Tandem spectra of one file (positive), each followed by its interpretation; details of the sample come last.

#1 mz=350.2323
strong (>30%): 147.080 [C10H11O+] 163.112 [C11H15O+] 167.107 [C10H15O2+]
medium (5-30%): 74.097 107.086 [C8H11+] 109.101 [C8H13+] 121.065 [C8H9O+] 121.101 133.101 149.096 [C10H13O+] 164.115 243.211 [C18H27+] 269.190 [C19H25O+] 287.200 [C19H27O2+]
Interpretation: The ion is C20H32NO4+. RT = 402 s

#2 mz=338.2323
strong (>30%): 74.097 145.101 257.190 [C18H25O+]
medium (5-30%): 71.050 [C4H7O+] 95.086 [C7H11+] 121.101 147.117 171.117 [C13H15+] 187.148 [C14H19+] 258.193 263.070 275.201 [C18H27O2+] 303.195 [C19H27O3+] 306.279
Interpretation: The ion is C19H32NO4+. RT = 402 s

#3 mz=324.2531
strong (>30%): 74.097
medium (5-30%): 57.071 [C4H9+] 69.070 [C5H9+] 278.118 306.112
weak (<5%): 75.100 81.070 [C6H9+] 93.070 95.086 [C7H11+] 107.086 269.081 270.088 279.124 281.153
Interpretation: The ion is C19H34NO3+. RT = 403 s

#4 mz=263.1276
strong (>30%): 263.128 [C15H19O4+ precursor]
medium (5-30%): 95.086 [C7H11+] 161.060 [C10H9O2+] 187.039 205.049 [C11H9O4+] 218.096 220.073 [C12H12O4+•] 233.081 [C13H13O4+] 247.169 248.104 [C14H16O4+•]
weak (<5%): 81.070 [C6H9+] 107.086 [C8H11+] 119.086 [C9H11+] 159.117
Interpretation: C15H19O4+; most likely C15H18O4 as [M+H]+. No structure assigned. RT = 404 s

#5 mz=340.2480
strong (>30%): 109.101 [C8H13+] 225.127 241.195 [C18H25+] 259.205 [C18H27O+] 277.216 [C18H29O2+] 283.169 287.200 [C19H27O2+] 305.211 [C19H29O3+]
medium (5-30%): 59.050 [C3H7O+] 74.097 95.086 [C7H11+] 123.117 [C9H15+] 133.101 306.214
Interpretation: The ion is C19H34NO4+. RT = 406 s

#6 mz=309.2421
strong (>30%): 81.070 [C6H9+] 95.086 [C7H11+] 109.101 [C8H13+] 159.117 245.190 [C17H25O+] 291.232 [C19H31O2+]
medium (5-30%): 107.086 [C8H11+] 113.096 [C7H13O+] 121.101 123.117 [C9H15+] 135.117 [C10H15+] 145.101 205.122 273.221 [C19H29O+]
Interpretation: C19H33O3+; most likely C19H32O3 as [M+H]+. No structure assigned. RT = 406 s

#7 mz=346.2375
strong (>30%): 84.081 [C5H10N+] 346.239 [C21H32NO3+ precursor]
medium (5-30%): 74.097 [C4H12N+] 86.097 [C5H12N+] 107.086 [C8H11+] 109.102 [C8H13+] 121.101 173.132 [C13H17+] 178.123 [C11H16NO+] 215.143 [C15H19O+] 251.034 285.185 [C19H25O2+] 300.232 [C20H30NO+] 303.194
Interpretation: The ion is C21H32NO3+. RT = 408 s

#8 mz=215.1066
strong (>30%): 159.081 [C11H11O+] 159.117 169.101 [C13H13+] 172.088 [C12H12O+•] 173.096 [C12H13O+] 187.112 [C13H15O+] 197.096 [C14H13O+] 215.107 [C14H15O2+ precursor]
medium (5-30%): 131.086 145.065 [C10H9O+] 145.101 161.096 [C11H13O+] 171.117 [C13H15+] 173.132
Interpretation: The ion is C14H15O2+. RT = 417 s

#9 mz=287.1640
strong (>30%): 161.060 [C10H9O2+]
medium (5-30%): 74.097 81.070 [C6H9+] 93.070 [C7H9+] 95.086 [C7H11+] 107.086 [C8H11+] 109.101 [C8H13+] 121.065 [C8H9O+] 153.018 162.063 173.060 [C11H9O2+] 187.075 [C12H11O2+] 243.138 [C16H19O2+] 287.164 [C18H23O3+ precursor]
Interpretation: The ion is C18H23O3+. RT = 418 s.
Chance of each structure for C18H22O3 [M+H]+: CC12CCC3c4ccc(O)cc4C(=O)CC3C1CCC2O (7%); 2-Hydroxyestrone, CC12CCC3c4cc(O)c(O)cc4CCC3C1CCC2=O (4%); CC1(C(=O)C=O)CCCC2(C)c3cc(O)ccc3CCC12 (3%); not listed (86%)

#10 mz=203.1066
strong (>30%): 93.070 [C7H9+] 185.096 [C13H13O+] 203.106 [C13H15O2+ precursor]
medium (5-30%): 95.086 [C7H11+] 105.070 [C8H9+] 107.086 [C8H11+] 119.086 [C9H11+] 121.101 129.070 [C10H9+] 133.101 145.101 147.117 157.101 [C12H13+] 159.117
Interpretation: The ion is C13H15O2+. RT = 419 s

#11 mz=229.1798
strong (>30%): 69.070 [C5H9+] 81.070 [C6H9+] 83.086 [C6H11+] 95.086 [C7H11+] 109.101 [C8H13+] 119.086 [C9H11+] 145.101 147.080 157.101 185.132
medium (5-30%): 105.070 [C8H9+] 171.117 173.096 189.091
Interpretation: The ion is C13H25O3+. RT = 420 s

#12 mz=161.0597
strong (>30%): 105.070 [C8H9+] 133.065 [C9H9O+] 161.060 [C10H9O2+ precursor]
medium (5-30%): 93.070 107.086 119.086 133.101 134.068 139.982
weak (<5%): 79.055 [C6H7+] 80.946 91.055 [C7H7+] 106.073 121.101
Interpretation: The ion is C10H9O2+. RT = 420 s.
Chance of each structure: 2-Methoxycinnamic acid, COc1ccccc1C=CC(=O)O as [M+H-H2O]+ (8%); 6-Methylcoumarin, Cc1ccc2oc(=O)ccc2c1 as [M+H]+ (3%); not listed (89%)

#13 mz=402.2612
strong (>30%): 74.097 [C4H12N+] 343.224 [C20H32NaO3+] 402.262 [C22H37NNaO4+ precursor]
medium (5-30%): 309.125 310.129 311.122 344.227
weak (<5%): 57.071 [C4H9+] 95.086 [C7H11+] 107.086 [C8H11+] 109.101 [C8H13+] 181.041 245.110 263.120
Interpretation: The ion is C22H37NNaO4+. Another ion of the same compound would help confirm this. RT = 422 s

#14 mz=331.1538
strong (>30%): 165.055 [C9H9O3+] 331.153 [C19H23O5+ precursor]
medium (5-30%): 107.086 [C8H11+] 109.101 [C8H13+] 161.060 [C10H9O2+] 185.060 [C12H9O2+] 203.071 [C12H11O3+] 203.106 [C13H15O2+] 229.086 [C14H13O3+] 269.189 285.148 287.200 313.143 [C19H21O4+] 315.194
Interpretation: The ion is C19H23O5+. RT = 422 s

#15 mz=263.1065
strong (>30%): 119.049 [C8H7O+]
medium (5-30%): 120.053 147.044 [C9H7O2+] 149.060 [C9H9O2+] 235.111 [C17H15O+]
weak (<5%): 81.070 91.055 [C7H7+] 95.086 107.086 119.086 121.029 121.101 205.159 236.115
Interpretation: The ion is C18H15O2+. RT = 425 s

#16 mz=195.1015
strong (>30%): 149.096 [C10H13O+] 195.102 [C11H15O3+ precursor]
medium (5-30%): 57.071 [C4H9+] 81.070 [C6H9+] 93.070 [C7H9+] 95.086 [C7H11+] 105.070 [C8H9+] 107.086 [C8H11+] 131.086 133.101 150.103 [C10H14O+•] 151.112 [C10H15O+] 167.107 [C10H15O2+] 169.101
Interpretation: The ion is C11H15O3+. RT = 428 s

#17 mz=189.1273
strong (>30%): 147.080 [C10H11O+] 189.127 [C13H17O+ precursor]
medium (5-30%): 91.055 [C7H7+] 105.070 [C8H9+] 119.086 [C9H11+] 129.070 [C10H9+] 133.101 148.084
weak (<5%): 95.086 [C7H11+] 107.086 [C8H11+] 121.101 135.117 [C10H15+] 145.065 [C10H9O+] 147.116
Interpretation: The ion is C13H17O+. RT = 429 s

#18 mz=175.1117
strong (>30%): 105.070 [C8H9+] 119.086 [C9H11+] 133.065 [C9H9O+] 133.101 175.112 [C12H15O+ precursor]
medium (5-30%): 81.070 [C6H9+] 91.055 [C7H7+] 93.070 [C7H9+] 95.086 [C7H11+] 107.086 [C8H11+] 121.101 131.086 148.097 157.101 [C12H13+]
Interpretation: The ion is C12H15O+. RT = 430 s

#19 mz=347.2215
strong (>30%): 74.097 254.166 [C18H22O+•] 269.190 [C19H25O+] 329.211 [C21H29O3+] 347.222 [C21H31O4+ precursor]
medium (5-30%): 59.050 [C3H7O+] 107.086 [C8H11+] 147.080 [C10H11O+] 161.096 [C11H13O+] 211.148 [C16H19+] 241.195 [C18H25+] 251.179 [C19H23+] 270.193 287.200
Interpretation: C21H31O4+; most likely C21H30O4 as [M+H]+. No structure assigned. RT = 437 s

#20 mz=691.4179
strong (>30%): 357.203 [C20H30NaO4+] 375.214 [C20H32NaO5+]
medium (5-30%): 59.050 [C3H7O+] 74.097 89.060 358.207 376.217
weak (<5%): 398.231 498.273
Interpretation: The ion is C40H60NaO8+. RT = 438 s

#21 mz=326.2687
strong (>30%): 74.097 [C4H12N+]
medium (5-30%): 57.071 [C4H9+] 95.086 [C7H11+] 98.985 147.080 [C10H11O+] 241.122 269.189 283.168
weak (<5%): 75.100 81.070 [C6H9+] 109.101 187.112 199.075 225.091
Interpretation: The ion is C19H36NO3+. RT = 440 s

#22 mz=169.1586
strong (>30%): 57.071 [C4H9+] 71.050 [C4H7O+] 72.045 89.071 95.086 [C7H11+] 109.101 [C8H13+] 169.158 [C11H21O+ precursor]
medium (5-30%): 55.055 [C4H7+] 67.055 [C5H7+] 69.071 [C5H9+] 81.070 [C6H9+] 83.086 [C6H11+] 143.086 156.093
Interpretation: The ion is C11H21O+. May be an in-source fragment. RT = 440 s

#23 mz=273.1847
strong (>30%): 81.070 [C6H9+] 95.086 [C7H11+] 105.070 [C8H9+] 107.049 [C7H7O+] 109.101 [C8H13+] 119.086 [C9H11+] 131.086 145.101 173.132 [C13H17+] 229.194 273.184 [C18H25O2+ precursor]
medium (5-30%): 133.101 147.081 [C10H11O+] 159.117
Interpretation: The ion is C18H25O2+. RT = 441 s

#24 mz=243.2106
strong (>30%): 145.101 159.117 173.132 [C13H17+] 187.148 [C14H19+] 243.211 [C18H27+ precursor]
medium (5-30%): 95.086 [C7H11+] 105.070 [C8H9+] 109.101 [C8H13+] 131.085 147.117 161.132 [C12H17+] 197.132 199.148 [C15H19+] 201.163 [C15H21+]
Interpretation: The ion is C18H27+. RT = 444 s.
Chance of each structure for C18H28O [M+H-H2O]+: CCC=CCC=CCC=CC=CC(O)CC=CCC (in silico) (4%); CCC=CCC=CC=CC(O)CC=CCC=CCC (in silico) (3%); CCC=CCC=CCC=CCC=CC=CC(O)CC (in silico) (3%); not listed (90%)

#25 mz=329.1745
strong (>30%): 241.122 [C16H17O2+] 283.169 [C19H23O2+] 329.171 [C20H25O4+ precursor]
medium (5-30%): 74.097 95.086 [C7H11+] 163.075 [C10H11O2+] 201.091 [C13H13O2+] 203.106 [C13H15O2+] 213.127 [C15H17O+] 242.126 253.049 255.174 284.173 313.086
Interpretation: The ion is C20H25O4+. RT = 444 s

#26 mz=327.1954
strong (>30%): 74.097 159.080 [C11H11O+] 185.096 [C13H13O+] 327.194 [C21H27O3+ precursor]
medium (5-30%): 95.086 [C7H11+] 157.101 [C12H13+] 160.084 186.099 201.091 [C13H13O2+] 211.112 [C15H15O+] 241.122 [C16H17O2+] 252.151 [C18H20O+•] 267.174 [C19H23O+] 283.169 [C19H23O2+]
Interpretation: The ion is C21H27O3+. RT = 445 s.
Chance of each structure for C21H26O3 [M+H]+: COC(=O)C1(C)CCCC2(C)c3ccc(C=CC=O)cc3CCC12 (7%); C=C(C)c1ccc2c(c1)C(=O)CC1C(C)(C(=O)OC)CCCC21C (in silico) (6%); not listed (87%)

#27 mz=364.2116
strong (>30%): 74.097 107.086 [C8H11+] 133.101 151.112 [C10H15O+] 179.070 [C10H11O3+]
medium (5-30%): 57.071 [C4H9+] 81.070 [C6H9+] 95.086 [C7H11+] 109.101 [C8H13+] 123.117 [C9H15+] 134.105 147.080 [C10H11O+] 152.115 301.179 [C19H25O3+]
Interpretation: The ion is C20H30NO5+. RT = 446 s

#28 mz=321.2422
strong (>30%): 67.055 [C5H7+] 81.070 [C6H9+] 85.065 [C5H9O+] 93.070 [C7H9+] 95.086 [C7H11+] 107.086 [C8H11+] 109.101 [C8H13+] 119.086 [C9H11+] 121.101 133.101 135.117 [C10H15+] 159.117 168.175 175.148 [C13H19+]
Interpretation: The ion is C20H33O3+. RT = 447 s

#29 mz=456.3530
strong (>30%): 74.097 89.060 [C4H9O2+]
medium (5-30%): 57.071 [C4H9+] 71.086 [C5H11+] 93.070 [C7H9+] 107.086 [C8H11+] 133.086 168.175 [C11H22N+] 282.168 342.221
weak (<5%): 69.070 [C5H9+] 75.100 81.070 [C6H9+] 95.086 [C7H11+]
Interpretation: The ion is C22H50NO8+. Likely class: Organooxygen compounds. RT = 449 s

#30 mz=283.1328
strong (>30%): 265.122 [C18H17O2+] 283.130 [C18H19O3+ precursor]
medium (5-30%): 81.070 [C6H9+] 95.086 [C7H11+] 109.102 [C8H13+] 119.086 [C9H11+] 145.101 159.117 209.096 [C15H13O+] 223.112 [C16H15O+] 227.106 [C15H15O2+] 237.127 [C17H17O+] 241.122 [C16H17O2+] 266.125
Interpretation: The ion is C18H19O3+. RT = 449 s

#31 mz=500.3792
strong (>30%): 57.071 [C4H9+] 71.086 [C5H11+] 74.097 89.060 [C4H9O2+]
medium (5-30%): 69.070 [C5H9+] 73.065 [C4H9O+] 133.086 145.065 [C10H9O+] 177.112 [C8H17O4+] 267.174 [C19H23O+] 295.170 327.195
weak (<5%): 90.063 107.086 [C8H11+]
Interpretation: The ion is C24H54NO9+. Likely class: Organooxygen compounds. RT = 449 s

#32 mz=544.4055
strong (>30%): 57.071 [C4H9+] 71.086 [C5H11+] 74.097 89.060 [C4H9O2+] 133.086
medium (5-30%): 69.070 [C5H9+] 73.065 [C4H9O+] 87.045 [C4H7O2+] 177.112 [C8H17O4+]
weak (<5%): 90.063 95.086 [C7H11+] 117.091 [C6H13O2+] 121.101 298.187 [C12H28NO7+]
Interpretation: The ion is C26H58NO10+. Likely class: Organooxygen compounds. RT = 450 s

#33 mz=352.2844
strong (>30%): 74.097 324.101
medium (5-30%): 57.070 [C4H9+] 81.070 [C6H9+] 93.070 [C7H9+] 95.086 [C7H11+] 107.086 [C8H11+] 109.101 [C8H13+] 121.065 [C8H9O+] 133.028 [C8H5O2+] 175.112 [C12H15O+] 221.116 259.170 325.104
Interpretation: The ion is C21H38NO3+. RT = 451 s

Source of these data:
Source given for the study: environmental samples
Acquired on: Q Exactive HF
Preparation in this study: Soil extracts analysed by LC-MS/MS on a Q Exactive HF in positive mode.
Setting: forest
Material: forest soil
Method: positive mode LC-MS/MS, Q Exactive HF
Data set: Tuebingen Forest Soil Meta-Metabolome
